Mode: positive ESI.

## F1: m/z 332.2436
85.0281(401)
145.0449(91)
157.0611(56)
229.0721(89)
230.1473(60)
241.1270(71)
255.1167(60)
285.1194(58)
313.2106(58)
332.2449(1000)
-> Lipid: CAR 10:0;O (C17H33NO5, [M+H]+). RT 270 s.
Assigned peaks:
  m/z 332.2449 precursor
  m/z 85.0281 C4H5O2+

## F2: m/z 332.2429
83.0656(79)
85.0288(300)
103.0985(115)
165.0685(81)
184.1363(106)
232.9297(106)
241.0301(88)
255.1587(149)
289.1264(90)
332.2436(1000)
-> [M+H]+ of CAR 10:0;O, C17H33NO5 (rule-based lipid annotation). RT 272 s.
Assigned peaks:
  m/z 332.2436 precursor
  m/z 255.1587 C14H23O4+ (loss of C3H11NO)
  m/z 85.0288 C4H5O2+

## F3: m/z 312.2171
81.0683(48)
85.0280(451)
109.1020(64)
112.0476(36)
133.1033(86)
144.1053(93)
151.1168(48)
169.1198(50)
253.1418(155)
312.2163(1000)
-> The ion is C17H30NO4+. Likely class: Fatty Acyls. RT 276 s.
Assigned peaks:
  m/z 312.2163 precursor
  m/z 253.1418 C14H21O4+ (loss of C3H9N)
  m/z 85.0280 C4H5O2+

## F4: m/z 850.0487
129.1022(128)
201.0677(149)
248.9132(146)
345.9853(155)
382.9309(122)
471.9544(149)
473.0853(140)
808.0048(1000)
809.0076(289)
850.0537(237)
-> No annotation. RT 283 s.

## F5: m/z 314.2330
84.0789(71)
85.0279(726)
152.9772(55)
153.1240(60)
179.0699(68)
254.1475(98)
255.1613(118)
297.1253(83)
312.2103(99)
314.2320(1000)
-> The ion is C17H32NO4+. Likely class: Fatty Acyls. RT 300 s.
Assigned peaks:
  m/z 314.2320 precursor
  m/z 85.0279 C4H5O2+

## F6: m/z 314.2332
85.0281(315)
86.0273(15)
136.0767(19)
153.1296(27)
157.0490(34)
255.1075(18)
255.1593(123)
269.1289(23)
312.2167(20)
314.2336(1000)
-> Lipid: CAR 10:1 (C17H31NO4, [M+H]+). Double-bond position and branching are not determined. RT 302 s.
Assigned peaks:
  m/z 314.2336 precursor
  m/z 255.1593 C14H23O4+ (loss of C3H9N)
  m/z 157.0490 C7H9O4+ (loss of C10H23N)
  m/z 85.0281 C4H5O2+

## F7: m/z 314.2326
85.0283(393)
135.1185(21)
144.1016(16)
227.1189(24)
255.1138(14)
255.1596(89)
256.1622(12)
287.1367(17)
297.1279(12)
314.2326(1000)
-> Fragments are those of a acylcarnitine. Mass fits CAR 10:1, C17H31NO4, as [M+H]+. RT 305 s.
Assigned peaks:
  m/z 314.2326 precursor
  m/z 144.1016 C7H14NO2+ (loss of C10H18O2)
  m/z 85.0283 C4H5O2+

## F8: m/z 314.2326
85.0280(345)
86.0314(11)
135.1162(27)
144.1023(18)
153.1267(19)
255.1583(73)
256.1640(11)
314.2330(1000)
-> Level 3: CAR 10:1 | C17H31NO4 | [M+H]+. The chain is known only by its carbons and double bonds. RT 307 s.
Assigned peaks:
  m/z 314.2330 precursor
  m/z 255.1583 C14H23O4+ (loss of C3H9N)
  m/z 153.1267 C10H17O+ (loss of C7H15NO3)
  m/z 144.1023 C7H14NO2+ (loss of C10H18O2)
  m/z 135.1162 C10H15+ (loss of C7H17NO4)
  m/z 85.0280 C4H5O2+

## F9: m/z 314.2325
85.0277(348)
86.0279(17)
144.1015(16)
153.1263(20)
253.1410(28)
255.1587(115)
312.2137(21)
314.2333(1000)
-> Fragments are those of a acylcarnitine. Mass fits CAR 10:1, C17H31NO4, as [M+H]+. The chain is known only by its carbons and double bonds. RT 308 s.
Assigned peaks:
  m/z 314.2333 precursor
  m/z 255.1587 C14H23O4+ (loss of C3H9N)
  m/z 153.1263 C10H17O+ (loss of C7H15NO3)
  m/z 144.1015 C7H14NO2+ (loss of C10H18O2)
  m/z 85.0277 C4H5O2+

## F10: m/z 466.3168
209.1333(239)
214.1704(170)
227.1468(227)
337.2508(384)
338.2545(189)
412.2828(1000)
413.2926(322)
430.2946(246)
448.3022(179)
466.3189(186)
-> The ion is C26H44NO6+. Likely class: Steroids and steroid derivatives. RT 324 s.
Assigned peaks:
  m/z 466.3189 precursor
  m/z 430.2946 C26H40NO4+ (loss of 2 H2O)
  m/z 413.2926 C26H39NO3+•
  m/z 412.2828 C26H38NO3+ (loss of 3 H2O)
  m/z 337.2508 C24H33O+ (loss of C2H11NO5)
  m/z 214.1704 C16H22+•

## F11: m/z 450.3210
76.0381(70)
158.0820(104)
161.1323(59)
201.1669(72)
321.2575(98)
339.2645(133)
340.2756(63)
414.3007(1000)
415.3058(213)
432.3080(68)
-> Glycoursodeoxycholic acid, CC(CCC(=O)NCC(=O)O)C1CCC2C3C(O)CC4CC(O)CCC4(C)C3CCC12C or a close isomer (C26H43NO5, [M+H]+). Likely class: Steroids and steroid derivatives. RT 329 s.
Assigned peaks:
  m/z 432.3080 C26H42NO4+ (loss of H2O)
  m/z 414.3007 C26H40NO3+ (loss of 2 H2O)
  m/z 321.2575 C24H33+ (loss of C2H11NO5)
  m/z 161.1323 C12H17+
  m/z 76.0381 C2H6NO2+

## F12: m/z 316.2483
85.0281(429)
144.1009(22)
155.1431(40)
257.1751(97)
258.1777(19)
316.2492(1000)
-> Fragments are those of a acylcarnitine. Mass fits CAR 10:0, C17H33NO4, as [M+H]+. The spectrum gives chain length, not branching or attachment site. RT 331 s.
Assigned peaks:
  m/z 316.2492 precursor
  m/z 257.1751 C14H25O4+ (loss of C3H9N)
  m/z 155.1431 C10H19O+ (loss of C7H15NO3)
  m/z 144.1009 C7H14NO2+ (loss of C10H20O2)
  m/z 85.0281 C4H5O2+

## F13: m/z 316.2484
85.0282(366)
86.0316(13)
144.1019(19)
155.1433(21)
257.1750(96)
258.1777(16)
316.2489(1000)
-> Lipid: CAR 10:0 (C17H33NO4, [M+H]+). RT 333 s.
Assigned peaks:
  m/z 316.2489 precursor
  m/z 257.1750 C14H25O4+ (loss of C3H9N)
  m/z 155.1433 C10H19O+ (loss of C7H15NO3)
  m/z 144.1019 C7H14NO2+ (loss of C10H20O2)
  m/z 85.0282 C4H5O2+

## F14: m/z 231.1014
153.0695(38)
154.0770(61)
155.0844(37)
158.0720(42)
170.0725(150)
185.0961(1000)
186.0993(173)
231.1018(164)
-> The ion is C14H15O3+. Likely class: Naphthalenes. RT 342 s.
Assigned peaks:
  m/z 231.1018 precursor
  m/z 185.0961 C13H13O+ (loss of CH2O2)
  m/z 170.0725 C12H10O+•

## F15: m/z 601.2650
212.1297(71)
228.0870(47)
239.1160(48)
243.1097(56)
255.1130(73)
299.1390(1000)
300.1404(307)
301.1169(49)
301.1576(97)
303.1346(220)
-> The ion is C33H37N4O7+. Likely class: Tetrapyrroles and derivatives. RT 352 s.
Assigned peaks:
  m/z 303.1346 C19H17N3O+•
  m/z 301.1576 C22H21O+
  m/z 301.1169 C16H17N2O4+
  m/z 299.1390 C17H19N2O3+
  m/z 255.1130 C15H15N2O2+
  m/z 228.0870 C10H14NO5+

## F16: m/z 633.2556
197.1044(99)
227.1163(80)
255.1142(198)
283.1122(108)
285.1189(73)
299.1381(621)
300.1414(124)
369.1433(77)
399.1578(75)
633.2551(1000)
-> Unassigned. RT 353 s.

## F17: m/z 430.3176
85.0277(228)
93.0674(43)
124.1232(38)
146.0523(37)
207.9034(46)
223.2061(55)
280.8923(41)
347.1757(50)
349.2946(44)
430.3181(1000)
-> Lipid: CAR 16:1;O2 (C23H43NO6, [M+H]+). RT 357 s.
Assigned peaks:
  m/z 430.3181 precursor
  m/z 349.2946 C19H41O5+ (loss of C4H3NO)
  m/z 85.0277 C4H5O2+

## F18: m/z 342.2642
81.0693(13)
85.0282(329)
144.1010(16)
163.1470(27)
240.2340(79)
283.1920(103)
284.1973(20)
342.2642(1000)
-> The ion is C19H36NO4+. Likely class: Fatty Acyls. RT 358 s.
Assigned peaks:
  m/z 342.2642 precursor
  m/z 163.1470 C12H19+ (loss of C7H17NO4)
  m/z 144.1010 C7H14NO2+ (loss of C12H22O2)
  m/z 85.0282 C4H5O2+

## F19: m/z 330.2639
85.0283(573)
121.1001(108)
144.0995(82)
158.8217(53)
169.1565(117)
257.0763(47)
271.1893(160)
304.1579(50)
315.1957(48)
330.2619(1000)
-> The ion is C18H36NO4+. Likely class: Fatty Acyls. RT 362 s.
Assigned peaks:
  m/z 330.2619 precursor
  m/z 271.1893 C15H27O4+ (loss of C3H9N)
  m/z 121.1001 C9H13+
  m/z 85.0283 C4H5O2+

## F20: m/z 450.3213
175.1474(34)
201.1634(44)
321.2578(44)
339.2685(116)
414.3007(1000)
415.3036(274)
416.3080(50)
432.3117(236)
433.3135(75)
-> Neutral formula C26H43NO5 ([M+H]+); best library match Glycoursodeoxycholic acid, SMILES C(NC(=O)CCC(C)C1CCC2C3C(O)CC4CC(O)CCC4(C)C3CCC12C)C(=O)O. Could also be Glycohyodeoxycholic acid (CC(CCC(=O)NCC(=O)O)C1CCC2C3CC(O)C4CC(O)CCC4(C)C3CCC12C). Belongs to Lipids and lipid-like molecules / Steroids and steroid derivatives. RT 370 s.
Assigned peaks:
  m/z 414.3007 C26H40NO3+ (loss of 2 H2O)
  m/z 339.2685 C24H35O+ (loss of C2H9NO4)
  m/z 321.2578 C24H33+ (loss of C2H11NO5)
  m/z 201.1634 C15H21+
  m/z 175.1474 C13H19+

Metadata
Organism: Homo sapiens
Mass spectrometer: maXis 4G
Preparation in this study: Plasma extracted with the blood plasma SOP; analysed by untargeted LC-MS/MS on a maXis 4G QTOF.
Material: blood plasma
Clinical group: healthy
Dataset: Nobel twin study blood plasma
